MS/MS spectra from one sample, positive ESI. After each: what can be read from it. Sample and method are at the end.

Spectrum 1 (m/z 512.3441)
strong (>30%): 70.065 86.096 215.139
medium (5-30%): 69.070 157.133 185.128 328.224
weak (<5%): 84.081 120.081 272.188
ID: Ion C25H46N5O6+, likely [M+H]+ of C25H45N5O6; structure open. Likely class: Polypeptides. Retention time: 270 s.
Peak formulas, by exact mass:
- 69.070 C5H9+
- 70.065 C4H8N+
- 86.096 C5H12N+
- 157.133 C8H17N2O+
- 185.128 C9H17N2O2+
- 215.139 C10H19N2O3+
- 272.188 C15H22N5+

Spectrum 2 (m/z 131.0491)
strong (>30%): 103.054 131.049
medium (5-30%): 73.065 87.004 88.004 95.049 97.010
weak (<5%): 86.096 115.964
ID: Composition C9H7O+; not identified further. Possibly formed in the source. Retention time: 271 s.
Peak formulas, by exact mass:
- 103.054 C8H7+ loss of CO
- 131.049 C9H7O+ precursor

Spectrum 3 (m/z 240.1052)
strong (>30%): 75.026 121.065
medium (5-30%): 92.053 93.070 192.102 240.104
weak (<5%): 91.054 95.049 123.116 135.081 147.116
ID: Ion C12H18NO2S+, likely [M+H]+ of C12H17NO2S; structure open. Likely class: Phenols. Retention time: 271 s.
Peak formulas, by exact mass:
- 75.026 C3H7S+ loss of C9H11NO2
- 92.053 C3H10NS+ loss of C9H8O2
- 93.070 C7H9+ loss of C5H9NO2S
- 121.065 C8H9O+ loss of C4H9NOS
- 192.102 C11H14NO2+ loss of CH4S
- 240.104 C12H18NO2S+ precursor

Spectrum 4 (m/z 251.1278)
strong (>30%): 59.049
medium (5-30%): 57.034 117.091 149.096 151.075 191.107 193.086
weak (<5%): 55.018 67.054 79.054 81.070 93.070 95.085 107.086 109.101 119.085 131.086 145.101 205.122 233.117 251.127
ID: Composition C14H19O4+; not identified further. Retention time: 271 s.
Peak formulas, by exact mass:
- 57.034 C3H5O+ loss of C11H14O3
- 59.049 C3H7O+ loss of C11H12O3
- 95.085 C7H11+ loss of C7H8O4
- 117.091 C6H13O2+ loss of C8H6O2
- 149.096 C10H13O+ loss of C4H6O3
- 151.075 C9H11O2+ loss of C5H8O2
- 191.107 C12H15O2+ loss of C2H4O2
- 193.086 C11H13O3+ loss of C3H6O
- 251.127 C14H19O4+ precursor

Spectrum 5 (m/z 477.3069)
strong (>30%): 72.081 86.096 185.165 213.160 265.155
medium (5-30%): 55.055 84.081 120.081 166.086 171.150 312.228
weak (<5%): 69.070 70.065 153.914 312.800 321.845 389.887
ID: Ion C25H41N4O5+, likely [M+H]+ of C25H40N4O5; structure open. Likely class: Polypeptides. Retention time: 272 s.
Peak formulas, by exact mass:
- 55.055 C4H7+
- 69.070 C5H9+
- 70.065 C4H8N+
- 72.081 C4H10N+
- 84.081 C5H10N+
- 86.096 C5H12N+
- 120.081 C8H10N+
- 166.086 C9H12NO2+
- 171.150 C9H19N2O+
- 185.165 C10H21N2O+
- 213.160 C11H21N2O2+
- 265.155 C14H21N2O3+
- 312.228 C16H30N3O3+ loss of C9H11NO2
Ranked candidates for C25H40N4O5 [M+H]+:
- CCC(C)C(N)C(=O)NC(C(=O)NC(C(=O)NC(Cc1ccccc1)C(=O)O)C(C)C)C(C)C (in silico) (0.19)
- CC(C)CC(N)C(=O)NC(C(=O)NC(C(=O)NC(Cc1ccccc1)C(=O)O)C(C)C)C(C)C (in silico) (0.03)
- other (0.78)

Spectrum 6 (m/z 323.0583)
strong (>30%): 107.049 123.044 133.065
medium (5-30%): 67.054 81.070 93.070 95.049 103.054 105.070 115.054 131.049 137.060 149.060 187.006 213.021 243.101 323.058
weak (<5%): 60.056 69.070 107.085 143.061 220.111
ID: Ion C15H15O6S+, likely [M+H]+ of C15H14O6S; structure open. Retention time: 272 s.
Peak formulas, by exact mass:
- 67.054 C5H7+
- 69.070 C5H9+
- 81.070 C6H9+
- 93.070 C7H9+
- 95.049 C6H7O+
- 103.054 C8H7+
- 105.070 C8H9+
- 107.049 C7H7O+
- 107.085 C8H11+
- 115.054 C9H7+
- 123.044 C7H7O2+
- 131.049 C9H7O+ loss of C6H8O5S
- 133.065 C9H9O+ loss of C6H6O5S
- 137.060 C8H9O2+ loss of C7H6O4S
- 149.060 C9H9O2+ loss of C6H6O4S
- 187.006 C7H7O4S+ loss of C8H8O2
- 213.021 C9H9O4S+ loss of C6H6O2
- 243.101 C15H15O3+ loss of SO3
- 323.058 C15H15O6S+ precursor
Ranked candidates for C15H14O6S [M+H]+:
- O=S(=O)(O)Oc1ccc(C2COc3cc(O)ccc3C2)cc1 (0.31)
- other (0.69)

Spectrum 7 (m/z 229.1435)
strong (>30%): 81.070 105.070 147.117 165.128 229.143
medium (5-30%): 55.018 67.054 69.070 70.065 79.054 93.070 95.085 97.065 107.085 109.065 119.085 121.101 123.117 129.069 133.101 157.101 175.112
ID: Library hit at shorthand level: FA 12:2;O2 | C12H20O4 | [M+H]+. Compound class: fatty acid. Retention time: 272 s.
Peak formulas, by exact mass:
- 55.018 C3H3O+ loss of C9H18O3
- 67.054 C5H7+ loss of C7H14O4
- 69.070 C5H9+ loss of C7H12O4
- 79.054 C6H7+ loss of C6H14O4
- 81.070 C6H9+ loss of C6H12O4
- 93.070 C7H9+ loss of C5H12O4
- 95.085 C7H11+ loss of C5H10O4
- 97.065 C6H9O+ loss of C6H12O3
- 105.070 C8H9+ loss of C4H12O4
- 107.085 C8H11+ loss of C4H10O4
- 109.065 C7H9O+ loss of C5H12O3
- 119.085 C9H11+ loss of C3H10O4
- 121.101 C9H13+ loss of C3H8O4
- 123.117 C9H15+ loss of C3H6O4
- 129.069 C10H9+ loss of C2H12O4
- 133.101 C10H13+ loss of C2H8O4
- 147.117 C11H15+ loss of CH6O4
- 157.101 C12H13+ loss of H8O4
- 165.128 C11H17O+ loss of CH2O2 + H2O
- 175.112 C12H15O+ loss of 3 H2O
- 229.143 C12H21O4+ precursor

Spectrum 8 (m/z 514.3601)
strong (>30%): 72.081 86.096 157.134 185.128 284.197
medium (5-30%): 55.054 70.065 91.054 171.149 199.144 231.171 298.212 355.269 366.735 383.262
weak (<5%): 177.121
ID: Ion C25H48N5O6+, likely [M+H]+ of C25H47N5O6; structure open. Retention time: 273 s.
Peak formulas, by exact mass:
- 55.054 C4H7+
- 70.065 C4H8N+
- 72.081 C4H10N+
- 86.096 C5H12N+
- 91.054 C7H7+
- 157.134 C8H17N2O+
- 171.149 C9H19N2O+
- 185.128 C9H17N2O2+
- 199.144 C10H19N2O2+
- 231.171 C11H23N2O3+
- 284.197 C14H26N3O3+
- 298.212 C15H28N3O3+
- 355.269 C18H35N4O3+ loss of C7H13NO3

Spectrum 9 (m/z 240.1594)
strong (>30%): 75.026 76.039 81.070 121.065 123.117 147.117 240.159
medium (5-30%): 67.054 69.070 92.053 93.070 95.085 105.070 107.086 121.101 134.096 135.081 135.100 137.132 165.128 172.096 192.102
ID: Composition C13H22NO3+; not identified further. Likely class: Carboxylic acids and derivatives. Retention time: 273 s.
Peak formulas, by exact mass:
- 67.054 C5H7+ loss of C8H15NO3
- 69.070 C5H9+ loss of C8H13NO3
- 76.039 C2H6NO2+ loss of C11H16O
- 81.070 C6H9+ loss of C7H13NO3
- 93.070 C7H9+ loss of C6H13NO3
- 95.085 C7H11+ loss of C6H11NO3
- 105.070 C8H9+ loss of C5H13NO3
- 107.086 C8H11+ loss of C5H11NO3
- 121.065 C8H9O+ loss of C5H13NO2
- 121.101 C9H13+ loss of C4H9NO3
- 123.117 C9H15+ loss of C4H7NO3
- 134.096 C9H12N+ loss of C4H10O3
- 135.081 C9H11O+ loss of C4H11NO2
- 137.132 C10H17+ loss of C3H5NO3
- 147.117 C11H15+ loss of C2H7NO3
- 165.128 C11H17O+ loss of C2H5NO2
- 172.096 C8H14NO3+ loss of C5H8
- 192.102 C11H14NO2+ loss of C2H8O
- 240.159 C13H22NO3+ precursor
Ranked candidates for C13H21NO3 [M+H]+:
- CC(C)=CCCC(C)=CCC(=O)NCC(=O)O (in silico) (0.18)
- other (0.82)

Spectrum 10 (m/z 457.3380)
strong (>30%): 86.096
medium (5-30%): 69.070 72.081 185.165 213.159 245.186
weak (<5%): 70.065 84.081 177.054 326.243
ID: Ion C23H45N4O5+, likely [M+H]+ of C23H44N4O5; structure open. Retention time: 275 s.
Peak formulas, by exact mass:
- 69.070 C5H9+
- 72.081 C4H10N+
- 86.096 C5H12N+
- 185.165 C10H21N2O+
- 213.159 C11H21N2O2+
- 245.186 C12H25N2O3+
- 326.243 C17H32N3O3+ loss of C6H13NO2

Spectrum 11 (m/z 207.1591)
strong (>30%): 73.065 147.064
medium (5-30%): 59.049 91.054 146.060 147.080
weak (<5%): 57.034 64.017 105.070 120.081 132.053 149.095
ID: Ion C10H23O4+, likely [M+H]+ of C10H22O4; structure open. Likely class: Organooxygen compounds. Retention time: 276 s.
Peak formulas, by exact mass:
- 59.049 C3H7O+ loss of C7H16O3
- 73.065 C4H9O+ loss of C6H14O3
- 91.054 C7H7+ loss of C3H16O4
- 105.070 C8H9+ loss of C2H14O4
Ranked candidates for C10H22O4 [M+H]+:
- COCC(C)OCC(C)OCC(C)O (0.41)
- 2-[2-(2-methoxypropoxy)propoxy]propan-1-ol, COC(C)COC(C)COC(C)CO (0.08)
- 3-[3-(3-methoxypropoxy)propoxy]propan-1-ol, COCCCOCCCOCCCO (0.05)
- other (0.46)

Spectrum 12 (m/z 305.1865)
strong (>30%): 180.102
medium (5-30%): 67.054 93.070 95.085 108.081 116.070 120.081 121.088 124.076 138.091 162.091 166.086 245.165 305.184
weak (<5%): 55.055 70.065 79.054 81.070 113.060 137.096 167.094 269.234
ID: Composition C17H25N2O3+; not identified further. Retention time: 277 s.
Peak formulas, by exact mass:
- 67.054 C5H7+
- 81.070 C6H9+
- 93.070 C7H9+
- 95.085 C7H11+
- 108.081 C7H10N+ loss of C10H15NO3
- 113.060 C6H9O2+ loss of C11H16N2O
- 116.070 C5H10NO2+ loss of C12H15NO
- 120.081 C8H10N+ loss of C9H15NO3
- 121.088 C8H11N+•
- 124.076 C7H10NO+ loss of C10H15NO2
- 138.091 C8H12NO+ loss of C9H13NO2
- 162.091 C10H12NO+ loss of C7H13NO2
- 166.086 C9H12NO2+ loss of C8H13NO
- 180.102 C10H14NO2+ loss of C7H11NO
- 245.165 C15H21N2O+ loss of C2H4O2
- 305.184 C17H25N2O3+ precursor

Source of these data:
Organism or sample type: Mus musculus
Mass spectrometer: Q Exactive
Genotype: heterozygous Baat knockout
Extract: 70% methanol
Material: feces
Study: BAAT knockout mouse metabolome
Keywords: Mouse, bile acid, BAAT
